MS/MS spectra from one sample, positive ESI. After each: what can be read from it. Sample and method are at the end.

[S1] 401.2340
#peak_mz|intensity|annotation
55.0544|2015|C4H7+
58.9951|2396|C2H3S+
67.0542|5751|C5H7+
69.0698|1576|C5H9+
81.0697|9301|C6H9+
83.0853|6669|C6H11+
86.9897|4973|C3H3OS+
93.0696|1568|C7H9+
95.0853|8734|C7H11+
105.0002|9999|C3H5O2S+
107.0488|7211|C7H7O+
107.0852|2174|C8H11+
109.1009|4433|C8H13+
121.1009|1775|
123.1164|2822|C9H15+
137.1321|1852|C10H17+
147.1163|1542|
168.1014|2296|
205.0887|1584|C9H17O3S+
279.2310|4265|C18H31O2+
384.2182|1440|
401.2372|2632|C21H37O5S+ precursor
Annotation: Best formula C21H36O5S as [M+H]+; not identified further. Eluted at 6.3 min.

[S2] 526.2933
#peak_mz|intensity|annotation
81.0696|962|C6H9+
95.0852|1378|C7H11+
107.0488|9999|C7H7O+
107.0852|1407|C8H11+
109.1009|1507|C8H13+
119.0851|2571|C9H11+
121.1007|1183|
123.1164|839|C9H15+
133.0644|1053|C9H9O+
133.1008|1412|
135.1164|1144|C10H15+
145.1007|845|C11H13+
147.1163|1688|
157.1007|1218|C12H13+
159.1163|1404|C12H15+
168.1014|3396|C9H14NO2+
171.1163|2046|C13H15+
173.1319|1338|C13H17+
225.1630|824|C17H21+
227.1787|2311|C17H23+
255.1735|2995|C18H23O+
526.2935|3698|C34H40NO4+ precursor
Annotation: Composition C34H40NO4+; not identified further. (p = 0.93). Eluted at 6.7 min.

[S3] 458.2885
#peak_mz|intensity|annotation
69.0698|1254|C5H9+
81.0697|1216|C6H9+
83.0853|646|C6H11+
95.0853|1091|C7H11+
107.0488|9999|C7H7O+
107.0852|1139|C8H11+
108.0522|909|
109.1009|1222|C8H13+
119.0852|1026|C9H11+
121.1009|1201|
123.1165|729|C9H15+
133.0645|1417|C9H9O+
135.0800|630|C9H11O+
147.1165|754|
161.1320|1271|C12H17+
168.1014|4760|C9H14NO2+
173.1319|663|C13H17+
191.1060|1291|C12H15O2+
194.1018|926|C7H16NO5+
291.1952|770|C18H27O3+
422.2679|672|C27H36NO3+ (loss of 2 H2O)
440.2788|2866|C27H38NO4+ (loss of H2O)
Annotation: Composition C27H40NO5+; not identified further. (p = 0.99). Eluted at 6.8 min.

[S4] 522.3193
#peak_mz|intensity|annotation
95.0852|964|C7H11+
104.1067|2334|C5H14NO+
107.0488|9999|C7H7O+
107.0852|1171|C8H11+
109.1009|2127|C8H13+
119.0852|1243|C9H11+
121.1008|1247|
123.0801|909|C8H11O+
133.0644|4689|C9H9O+
157.1007|939|C12H13+
168.1014|4870|C9H14NO2+
177.1633|1492|C13H21+
184.0728|6445|C9H12O4+•
194.0806|953|C10H12NO3+
227.1786|1178|C17H23+
253.1943|1102|C19H25+
295.2046|1249|C21H27O+
308.2937|1468|C20H38NO+
311.2355|1677|C22H31O+
355.2250|958|C23H31O3+
504.3075|1673|
522.3240|1456|C32H44NO5+ precursor
Annotation: Level 4: C32H44NO5+. Eluted at 6.7 min.

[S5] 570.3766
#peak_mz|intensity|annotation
81.0697|789|C6H9+
85.0645|2293|C5H9O+
95.0852|876|C7H11+
107.0488|9999|C7H7O+
107.0852|820|C8H11+
109.1008|899|C8H13+
121.1008|858|
123.1164|582|C9H15+
127.0750|1071|C7H11O2+
133.0644|1831|C9H9O+
135.1164|617|C10H15+
150.0909|881|C9H12NO+
161.1320|770|C12H17+
168.1014|5410|C9H14NO2+
175.1477|528|C13H19+
192.1013|494|C11H14NO2+
194.0807|914|C10H12NO3+
278.1379|1039|C15H20NO4+
370.2362|535|C23H32NO3+
426.2988|726|C27H40NO3+
534.3563|1031|C34H48NO4+ (loss of 2 H2O)
552.3672|1394|C34H50NO5+ (loss of H2O)
Annotation: Composition C34H52NO6+; not identified further. (p = 0.95). Eluted at 6.4 min.

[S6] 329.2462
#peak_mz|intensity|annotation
69.0698|1286|C5H9+
81.0697|1894|C6H9+
93.0697|1775|C7H9+
95.0853|2756|C7H11+
105.0696|1266|C8H9+
107.0852|5624|C8H11+
109.1009|3820|C8H13+
119.0852|2676|C9H11+
121.1008|5078|
123.1165|2102|C9H15+
133.1008|2374|
135.1164|8319|C10H15+
145.1007|995|C11H13+
147.1164|2866|
149.1320|9999|C11H17+
159.1163|1155|C12H15+
161.1320|4101|C12H17+
173.1320|2044|C13H17+
175.1476|2242|C13H19+
187.1476|1037|C14H19+
283.2415|1338|C21H31+ (loss of CH2O2)
329.2462|8036|C22H33O2+ precursor
Annotation: Composition C22H33O2+; not identified further. (p = 1.00). Eluted at 6.9 min.

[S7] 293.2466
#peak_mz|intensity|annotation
67.0542|7392|C5H7+
69.0698|2571|C5H9+
79.0541|4694|C6H7+
81.0697|9267|C6H9+
83.0853|2468|C6H11+
93.0696|8778|C7H9+
95.0853|8168|C7H11+
107.0853|8183|C8H11+
109.1009|5410|C8H13+
119.0852|2605|C9H11+
121.1009|9999|
131.0852|4157|C10H11+
135.0801|3886|C9H11O+
135.1165|4946|C10H15+
145.1008|3615|C11H13+
149.0957|7206|C10H13O+
163.1113|3986|C11H15O+
219.2101|6186|C16H27+ (loss of C3H6O2)
243.2100|4038|C18H27+ (loss of CH6O2)
257.0801|7031|
261.2206|5849|C18H29O+ (loss of CH4O)
293.2470|2522|C19H33O2+ precursor
Annotation: Composition C19H33O2+; not identified further. (p = 1.00). Eluted at 6.5 min.

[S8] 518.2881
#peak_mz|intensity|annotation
81.0697|1354|C6H9+
95.0854|2091|C7H11+
107.0489|9999|C7H7O+
107.0853|1631|C8H11+
109.1009|1963|C8H13+
119.0853|3271|C9H11+
121.1009|1636|
133.0645|1750|C9H9O+
133.1009|1532|
147.1164|1744|
155.0099|1356|
157.1008|1564|C12H13+
171.1163|2102|C13H15+
173.1322|1681|C13H17+
179.0097|1383|
218.0806|2274|C12H12NO3+
227.1789|3269|C17H23+
229.1944|5263|C17H25+
255.1737|7939|C18H23O+
367.2241|1516|
472.2838|1493|C31H38NO3+ (loss of CH2O2)
500.2745|4526|
Annotation: Composition C32H40NO5+; not identified further. (p = 0.99). Eluted at 6.9 min.

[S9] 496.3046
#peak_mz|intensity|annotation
86.0962|782|C5H12N+
107.0488|2381|C7H7O+
168.1014|1634|C9H14NO2+
184.0728|9999|C9H12O4+•
227.1787|467|C17H23+
236.1485|632|C10H22NO5+
282.2781|536|C18H36NO+
329.2100|517|C21H29O3+
Annotation: Precursor ion composition C30H42NO5+; no structure assigned. Eluted at 6.4 min.

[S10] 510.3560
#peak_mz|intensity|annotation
69.0698|1528|C5H9+
81.0697|846|C6H9+
95.0853|1197|C7H11+
107.0488|7929|C7H7O+
107.0852|1044|C8H11+
109.1009|1828|C8H13+
119.0852|788|C9H11+
121.1009|918|
123.1164|809|C9H15+
133.0644|1262|C9H9O+
135.1164|1289|C10H15+
147.1163|867|
149.1321|866|C11H17+
157.1007|2365|C12H13+
159.1163|2932|C12H15+
168.1014|3701|C9H14NO2+
171.1163|959|C13H15+
173.1320|763|C13H17+
283.2408|899|C21H31+
377.3189|9999|C28H41+
378.3223|1656|
492.3481|919|
Annotation: Tentative composition C32H48NO4+. (p = 0.78). Eluted at 6.8 min.

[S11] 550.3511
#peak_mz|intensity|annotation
95.0853|995|C7H11+
107.0488|9999|C7H7O+
107.0852|1043|C8H11+
109.1009|1618|C8H13+
111.0801|2385|C7H11O+
113.0957|894|C7H13O+
119.0852|879|C9H11+
133.0644|1505|C9H9O+
133.1008|739|
147.1164|781|
151.1113|724|C10H15O+
157.1007|1061|C12H13+
159.1163|724|C12H15+
168.1014|4282|C9H14NO2+
187.1477|756|C14H19+
227.1787|1839|C17H23+
281.2253|929|C21H29+
305.2253|1007|C23H29+
323.2355|727|C23H31O+
383.2565|774|C25H35O3+
532.3405|1348|C34H46NO4+ (loss of H2O)
550.3501|790|C34H48NO5+ precursor
Annotation: Level 4: C34H48NO5+. Eluted at 6.8 min.

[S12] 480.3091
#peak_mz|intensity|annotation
95.0853|940|C7H11+
107.0488|9999|C7H7O+
107.0852|1648|C8H11+
109.1009|1099|C8H13+
119.0852|1313|C9H11+
121.1008|1788|
133.0645|1411|C9H9O+
133.1008|832|
135.0800|1295|C9H11O+
145.1008|760|C11H13+
147.1164|1111|
149.1321|949|C11H17+
159.1164|1590|C12H15+
161.1321|946|C12H17+
168.1015|2810|C9H14NO2+
170.1534|1038|C10H20NO+
173.1320|1335|C13H17+
215.1788|2693|C16H23+
227.1787|906|C17H23+
229.1945|873|C17H25+
253.1943|1625|C19H25+
462.3010|1920|
Annotation: Composition C30H42NO4+; not identified further. (p = 0.99). Eluted at 6.9 min.

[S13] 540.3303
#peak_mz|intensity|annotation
81.0697|2539|C6H9+
93.0696|2101|C7H9+
95.0853|3772|C7H11+
105.0697|1821|C8H9+
107.0489|8031|C7H7O+
107.0853|3869|C8H11+
109.1010|4025|C8H13+
119.0853|5864|C9H11+
121.0645|1931|C8H9O+
121.1009|2851|
123.0437|9999|C7H7O2+
123.0801|3786|C8H11O+
133.1009|9110|
145.1007|3044|C11H13+
147.1164|3010|
149.0594|8627|C9H9O2+
149.1321|1733|C11H17+
159.1164|2622|C12H15+
168.1015|2237|C9H14NO2+
173.1321|3083|C13H17+
184.0964|8554|C9H14NO3+
223.1476|2219|C17H19+
Annotation: Tentative composition C32H46NO6+. (p = 0.59). Eluted at 6.3 min.

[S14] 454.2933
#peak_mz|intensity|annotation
69.0698|782|C5H9+
95.0853|554|C7H11+
107.0488|4594|C7H7O+
107.0852|510|C8H11+
109.1009|512|C8H13+
119.0852|2339|C9H11+
121.1008|998|
133.0645|937|C9H9O+
133.1008|2578|
147.1163|954|
168.1014|1318|C9H14NO2+
175.1476|9999|C13H19+
176.1511|673|
194.0806|919|C10H12NO3+
213.1631|2047|C16H21+
227.1787|718|C17H23+
241.1943|848|C18H25+
243.2100|1061|C18H27+
274.1430|1140|C16H20NO3+
292.1534|1891|C16H22NO4+
313.2726|1678|
436.2846|1377|C28H38NO3+ (loss of H2O)
Annotation: Tentative composition C28H40NO4+. (p = 0.76). Eluted at 6.4 min.

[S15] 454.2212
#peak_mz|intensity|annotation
81.0697|523|C6H9+
95.0853|732|C7H11+
105.0696|1371|C8H9+
107.0488|1540|C7H7O+
107.0852|521|C8H11+
109.1009|479|C8H13+
119.0852|1337|C9H11+
121.1008|494|
133.1008|816|
147.1164|785|
173.1319|653|C13H17+
175.1476|9999|C13H19+
176.1510|840|
217.1580|2123|C15H21O+
436.2048|704|
454.2193|1465|C26H32NO6+ precursor
Annotation: Composition C26H32NO6+; not identified further. (p = 0.96). Eluted at 6.7 min.

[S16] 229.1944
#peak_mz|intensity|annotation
67.0541|230|C5H7+
69.0698|248|C5H9+
81.0696|528|C6H9+
93.0696|345|C7H9+
95.0852|606|C7H11+
105.0695|335|C8H9+
107.0852|912|C8H11+
109.1009|1277|C8H13+
119.0852|2027|C9H11+
121.1008|743|
123.1164|784|C9H15+
131.0851|300|C10H11+ (loss of C7H14)
133.1008|927|
135.1164|521|C10H15+ (loss of C7H10)
145.1007|392|C11H13+ (loss of C6H12)
147.1163|675|
159.1163|1214|C12H15+ (loss of C5H10)
161.1319|845|C12H17+ (loss of C5H8)
173.1319|1991|C13H17+ (loss of C4H8)
187.1475|529|C14H19+ (loss of C3H6)
210.1200|417|
229.1943|9999|C17H25+ precursor
Annotation: Composition C17H25+; not identified further. May be an in-source fragment. (p = 0.99). Eluted at 6.7 min.

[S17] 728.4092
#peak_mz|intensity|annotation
107.0488|1937|C7H7O+
107.0853|1093|C8H11+
109.1010|809|C8H13+
119.0852|1155|C9H11+
127.0723|1665|
133.1009|1072|
135.1165|1290|C10H15+
139.0723|9999|
147.1164|1642|
151.0722|7446|
153.0877|1500|
165.1016|1442|C9H13N2O+
169.0828|2807|
183.0986|2120|
648.3630|3056|
649.3599|1016|C37H46F3N5O2+•
660.3635|1725|C37H45F3N7O+ (loss of CH8O3)
666.3734|892|
678.3725|3576|C37H47F3N7O2+ (loss of CH6O2)
679.3745|1001|
696.3825|763|C37H49F3N7O3+ (loss of CH4O)
710.3981|1115|C38H51F3N7O3+ (loss of H2O)
Annotation: Best formula C38H52F3N7O4 as [M+H]+; not identified further. Eluted at 6.7 min.

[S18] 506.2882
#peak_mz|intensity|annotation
107.0489|9999|C7H7O+
107.0852|736|C8H11+
108.0521|814|
109.1008|742|C8H13+
119.0852|1208|C9H11+
121.1009|718|
133.0644|1027|C9H9O+
133.1008|1274|
145.1008|715|C11H13+
147.1163|934|
168.1014|2263|C9H14NO2+
173.1319|922|C13H17+
241.1944|965|C18H25+
255.2101|1213|C19H27+
293.1898|1039|C21H25O+
309.2201|1160|C22H29O+
443.2565|2046|C30H35O3+ (loss of CH5NO2)
470.2665|842|C31H36NO3+ (loss of 2 H2O)
471.2517|2093|C31H35O4+ (loss of H2O + NH3)
488.2748|4462|
489.2768|925|
506.2822|2208|
Annotation: Likely formula C31H39NO5 ([M+H]+, ion C31H40NO5+). (p = 0.97). Eluted at 6.4 min.
Candidates for C31H39NO5 [M+H]+, with the chance of each: Pyrrospirone A, CC1=CC2C(O)CC34CC(O)(Cc5ccc(cc5)OC5C(C2C3=O)C1C1(C)CC(C)CC(C)C51)N=C4O: 0.32 | none of these: 0.68

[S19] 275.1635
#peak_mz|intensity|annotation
57.0700|460|C4H9+
83.0489|2441|C5H7O+
107.0852|1213|C8H11+
133.1008|410|
139.0386|9999|C7H7O3+
139.0745|448|C8H11O2+
145.1008|410|C11H13+
147.1165|416|
167.0698|447|C9H11O3+
179.1060|745|C11H15O2+ (loss of C6H8O)
197.1319|832|C15H17+ (loss of C2H6O3)
219.1008|459|C13H15O3+ (loss of C4H8)
225.1267|417|C16H17O+ (loss of CH6O2)
235.1685|7563|
243.1372|804|C16H19O2+ (loss of CH4O)
257.0801|810|
275.1635|8080|C17H23O3+ precursor
Annotation: Composition C17H23O3+; not identified further. (p = 1.00). Eluted at 6.5 min.

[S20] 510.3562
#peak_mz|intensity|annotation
95.0852|903|C7H11+
107.0488|9999|C7H7O+
107.0851|811|C8H11+
109.1008|2138|C8H13+
119.0851|1128|C9H11+
121.1008|606|
133.0643|1784|C9H9O+
133.1007|723|
135.1164|1151|C10H15+
149.1320|570|C11H17+
150.0908|867|C9H12NO+
159.1163|730|C12H15+
161.1319|724|C12H17+
168.1013|5883|C9H14NO2+
173.1319|665|C13H17+
175.1475|636|C13H19+
192.1012|676|C11H14NO2+
194.0805|754|C10H12NO3+
278.1377|625|C15H20NO4+
283.2410|1304|C21H31+
492.3455|1839|C32H46NO3+ (loss of H2O)
510.3560|2524|C32H48NO4+ precursor
Annotation: Tentative composition C32H48NO4+. (p = 0.78). Eluted at 6.3 min.

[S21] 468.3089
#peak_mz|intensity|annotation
95.0853|898|C7H11+
107.0489|9999|C7H7O+
109.1009|644|C8H13+
119.0853|1467|C9H11+
121.1009|621|
133.0645|1297|C9H9O+
133.1009|821|
135.1165|627|C10H15+
147.1164|579|
150.0909|729|C9H12NO+
168.1014|4113|C9H14NO2+
171.1163|572|C13H15+
173.1320|879|C13H17+
175.1477|836|C13H19+
185.1321|766|C14H17+
203.1789|596|C15H23+
241.1945|1313|C18H25+
288.1585|555|C17H22NO3+
394.2364|1267|C25H32NO3+ (loss of C4H10O)
412.2470|771|C25H34NO4+ (loss of C4H8)
450.2997|2026|C29H40NO3+ (loss of H2O)
468.3125|893|C29H42NO4+ precursor
Annotation: Composition C29H42NO4+; not identified further. (p = 1.00). Eluted at 6.8 min.

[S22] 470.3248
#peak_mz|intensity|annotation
95.0852|1363|C7H11+
97.0645|664|C6H9O+
107.0488|9999|C7H7O+
107.0851|844|C8H11+
108.0521|636|
109.1009|875|C8H13+
119.0851|1036|C9H11+
121.1008|1142|
133.0644|1286|C9H9O+
133.1008|866|
135.1163|825|C10H15+
147.1163|738|
150.0908|655|C9H12NO+
161.1319|714|C12H17+
168.1014|5312|C9H14NO2+
173.1319|854|C13H17+
189.1632|931|C14H21+
194.0805|714|C10H12NO3+
243.2101|575|C18H27+
288.1585|732|C17H22NO3+
429.2981|2075|C27H41O4+ (loss of C2H3N)
452.3151|1932|C29H42NO3+ (loss of H2O)
Annotation: Composition C29H44NO4+; not identified further. (p = 0.98). Eluted at 6.7 min.

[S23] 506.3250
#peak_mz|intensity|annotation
81.0696|492|C6H9+
95.0852|471|C7H11+
107.0488|9999|C7H7O+
107.0851|423|C8H11+
109.1008|459|C8H13+
119.0852|2746|C9H11+
133.0644|1665|C9H9O+
133.1008|4890|
145.1007|1540|C11H13+
147.1163|582|
150.0908|758|C9H12NO+
159.1163|1104|C12H15+
168.1013|3584|C9H14NO2+
173.1319|1981|C13H17+
192.1013|621|C11H14NO2+
194.0806|459|C10H12NO3+
218.0805|450|C12H12NO3+
279.2097|1009|C21H27+
488.3158|1885|C32H42NO3+ (loss of H2O)
506.3259|1401|C32H44NO4+ precursor
Annotation: Level 4: C32H44NO4+. Eluted at 6.5 min.

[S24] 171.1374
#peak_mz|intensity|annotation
55.0544|350|C4H7+
69.0698|633|C5H9+
71.0854|2392|C5H11+
72.0442|881|
81.0696|693|C6H9+ (loss of C4H10O2)
83.0853|442|C6H11+ (loss of C4H8O2)
85.0645|216|C5H9O+ (loss of C5H10O)
89.0707|1645|
93.0696|324|C7H9+ (loss of C3H10O2)
95.0853|444|C7H11+ (loss of C3H8O2)
97.0646|434|C6H9O+ (loss of C4H10O)
97.1008|213|C7H13+ (loss of C3H6O2)
99.0802|2444|C6H11O+ (loss of C4H8O)
100.1117|448|
101.0595|322|C5H9O2+ (loss of C5H10)
107.0852|449|C8H11+ (loss of C2H8O2)
109.1009|478|C8H13+ (loss of C2H6O2)
111.0801|507|C7H11O+ (loss of C3H8O)
130.0495|341|
135.1163|227|C10H15+ (loss of 2 H2O)
153.1270|364|C10H17O+ (loss of H2O)
171.1369|9999|C10H19O2+ precursor
Annotation: Likely formula C10H18O2 ([M+H]+, ion C10H19O2+). (p = 0.97). Eluted at 6.7 min.
Candidates for C10H18O2 [M+H]+, with the chance of each: 3-methylnonane-2,4-dione, CCCCCC(=O)C(C)C(C)=O: 0.12 | none of these: 0.88

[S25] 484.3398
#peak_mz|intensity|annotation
81.0697|2018|C6H9+
84.0805|2224|C5H10N+
93.0697|1402|C7H9+
95.0853|3430|C7H11+
107.0489|9999|C7H7O+
107.0853|2632|C8H11+
109.1009|3859|C8H13+
119.0853|4641|C9H11+
121.1008|2313|
123.1165|1689|C9H15+
133.0645|3513|C9H9O+
133.1008|3320|
135.1165|7358|C10H15+
147.1164|1324|
149.1321|1300|C11H17+
232.1326|2008|C14H18NO2+
258.1479|1522|C16H20NO2+
260.1639|1734|C16H22NO2+
272.1642|1490|C17H22NO2+
274.1432|3706|C16H20NO3+
448.3200|3750|C30H42NO2+ (loss of 2 H2O)
466.3330|1363|
Annotation: The ion is best explained as C30H46NO4+. Eluted at 6.6 min.

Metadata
Organism: Alternaria
Instrument: Q Exactive
Study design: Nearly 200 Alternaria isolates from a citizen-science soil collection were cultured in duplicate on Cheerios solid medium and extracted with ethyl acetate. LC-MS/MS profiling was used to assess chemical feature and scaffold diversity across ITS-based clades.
Material: fungal culture extract
Time: 3 weeks
Extract: ethyl acetate
Method: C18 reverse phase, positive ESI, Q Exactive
Project: Chemical and Genetic Fungal Diversity
Keywords: LCMS, ALTERNARIA
